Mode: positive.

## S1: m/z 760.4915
184.073 100
619.470 43
164.008 31 C2H8NNaO4P+
760.489 30 C41H72NNaO8P+ (precursor)
717.449 24 C39H67NaO8P+ (C2H5N lost)
620.475 18
120.967 15
597.489 15 C39H65O4+
623.503 14
718.448 9
598.491 7
339.291 6
313.274 5 C19H37O3+
624.507 4
ID: The ion is C41H72NNaO8P+. Likely class: Glycerophospholipids. Confidence 0.98. Retention 10.5 min.

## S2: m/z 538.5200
264.270 100 C18H34N+
265.272 20
282.280 19 C18H36NO+
252.268 15 C17H34N+
536.614 6
236.236 4 C16H30N+
283.283 4
520.513 3
ID: ceramide; Cer 18:1;O2/16:0; C34H67NO3; [M+H]+. Retention 11.4 min.

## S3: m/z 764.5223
184.073 100 C5H15NO4P+
623.504 83 C41H67O4+
624.507 38
625.512 8
185.077 5
239.237 4 C16H31O+
313.274 4 C19H37O3+
339.290 4 C21H39O3+
354.280 3
ID: The ion is C43H75NO8P+. Likely class: Glycerophospholipids. Confidence 0.99. Retention 13.1 min.

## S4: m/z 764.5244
623.505 100 C41H67O4+
184.074 56 C5H15NO4P+
624.509 49
339.290 32 C21H39O3+
625.511 11
340.293 7
328.263 6 C22H34NO+
265.253 6 C18H33O+
131.084 4
359.259 4
185.077 4
762.553 3
145.102 3
201.165 3
ID: The ion is C43H75NO8P+. Likely class: Glycerophospholipids. Confidence 0.99. Retention 10.6 min.

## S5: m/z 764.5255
184.073 100 C5H15NO4P+
623.505 79 C41H67O4+
624.509 45 C37H71NO4P+
625.508 10
597.492 7
761.572 5
354.281 5
185.077 5
313.273 4 C19H37O3+
239.238 4
762.565 4
764.530 3
339.290 3
ID: The ion is C43H75NO8P+. Likely class: Glycerophospholipids. Confidence 0.99. Retention 11.2 min.

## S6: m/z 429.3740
165.091 100 C10H13O2+
177.089 20
163.111 19 C11H15O+
429.373 17 C29H49O2+ (precursor)
205.123 14 C13H17O2+
149.097 13
191.105 12 C12H15O2+
219.136 9 C14H19O2+
175.111 8 C12H15O+
137.097 8 C9H13O+
233.153 7 C15H21O2+
166.094 7
189.127 6 C13H17O+
187.114 5
ID: The ion is C29H49O2+. Likely class: Prenol lipids. Confidence 0.98. Retention 10.7 min.
Possible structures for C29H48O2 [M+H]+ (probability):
- Cc1c(C)c2c(c(C)c1O)CCC(C)(C=CCC(C)CCCC(C)CCCC(C)C)O2 (0.26)
- not listed (0.74)

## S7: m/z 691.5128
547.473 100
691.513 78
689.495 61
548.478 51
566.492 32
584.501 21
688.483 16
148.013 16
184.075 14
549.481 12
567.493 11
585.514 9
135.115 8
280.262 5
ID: Unassigned. Retention 10.4 min.

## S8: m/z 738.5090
597.489 100 C39H65O4+
598.493 47
313.275 35 C19H37O3+
599.496 9
314.278 7
239.237 6 C16H31O+
328.264 6 C22H34NO+
131.085 3
201.164 3
359.260 3
95.085 3
ID: phosphatidylethanolamine; PE 36:5; C41H72NO8P; [M+H]+. Only the total of carbons and double bonds is known. Retention 10.5 min.

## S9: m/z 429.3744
165.091 100 C10H13O2+
191.106 24 C12H15O2+
429.373 21 C29H49O2+ (precursor)
205.122 18 C13H17O2+
163.112 17 C11H15O+
177.091 15 C11H13O2+
149.098 14
219.139 13
166.095 12
233.156 8
137.096 8 C9H13O+
175.113 7
201.129 6
109.100 5 C8H13+
ID: The ion is C29H49O2+. Likely class: Prenol lipids. Confidence 0.99. Retention 10.7 min.
Possible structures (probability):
- Cc1c(C)c2c(c(C)c1O)C=CC(C)(CCCC(C)CCCC(C)CCCC(C)C)O2 as [M+H]+ (0.12)
- Tocopherylquinone, CC1=C(C)C(=O)C(CCC(C)(O)CCCC(C)CCCC(C)CCCC(C)C)=C(C)C1=O as [M+H-H2O]+ (0.09)
- Cc1c(C)c2c(c(C)c1O)CCC(C)(CCCC(C)CCCC(C)CCCC(C)(C)O)O2 as [M+H-H2O]+ (0.04)
- 13-hydroxy-alpha-tocopherol, Cc1c(C)c2c(c(C)c1O)CCC(C)(CCCC(C)CCCC(C)CCCC(C)CO)O2 as [M+H-H2O]+ (0.03)
- not listed (0.72)

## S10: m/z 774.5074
184.074 100
591.441 46 C39H59O4+
774.507 41 C42H74NNaO8P+ (precursor)
715.435 36
146.982 28 C2H5NaO4P+
592.444 21
716.440 15
569.457 12
185.078 5
593.447 5
570.463 4
285.243 4
717.443 3
86.096 3
ID: The ion is C42H74NNaO8P+. Likely class: Glycerophospholipids. Confidence 0.98. Retention 10.1 min.

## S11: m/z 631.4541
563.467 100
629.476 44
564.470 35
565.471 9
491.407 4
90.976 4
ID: No confident match or formula. Retention 11.9 min.

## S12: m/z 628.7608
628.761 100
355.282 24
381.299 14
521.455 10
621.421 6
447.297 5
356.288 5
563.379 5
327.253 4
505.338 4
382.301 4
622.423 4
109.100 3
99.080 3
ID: No confident match or formula. Retention 11.2 min.

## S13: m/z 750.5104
184.073 100 C5H15NO4P+
609.490 36 C40H65O4+
610.492 17
185.075 6
611.489 3
ID: The ion is C42H73NO8P+. Likely class: Glycerophospholipids. Confidence 0.98. Retention 10.5 min.

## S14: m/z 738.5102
597.489 100 C39H65O4+
598.494 49
313.275 33 C19H37O3+
184.074 31 C5H15NO4P+
599.495 11
735.541 7
314.277 6
328.266 6
239.237 5 C16H31O+
131.085 5 C10H11+
736.544 4
439.380 4
563.511 4
359.257 4
ID: The ion is C41H73NO8P+. Likely class: Glycerophospholipids. Confidence 1.00. Retention 10.5 min.

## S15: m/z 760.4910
184.073 100
619.471 55
760.488 40 C41H72NNaO8P+ (precursor)
164.008 33 C2H8NNaO4P+
717.447 29 C39H67NaO8P+ (C2H5N lost)
620.475 23
597.488 18 C39H65O4+
120.966 14
718.452 13
598.492 8
313.274 7 C19H37O3+
185.076 6
623.501 5 C39H68NaO4+
621.479 5
ID: The ion is C41H72NNaO8P+. Likely class: Glycerophospholipids. Confidence 0.98. Retention 10.5 min.

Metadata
Source given for the study: food metagenome
Mass spectrometer: maXis
Extract: ethanol-water
Method: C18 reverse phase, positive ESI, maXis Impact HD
Material: food
Title: GFOP - Food - Plate1-26;28
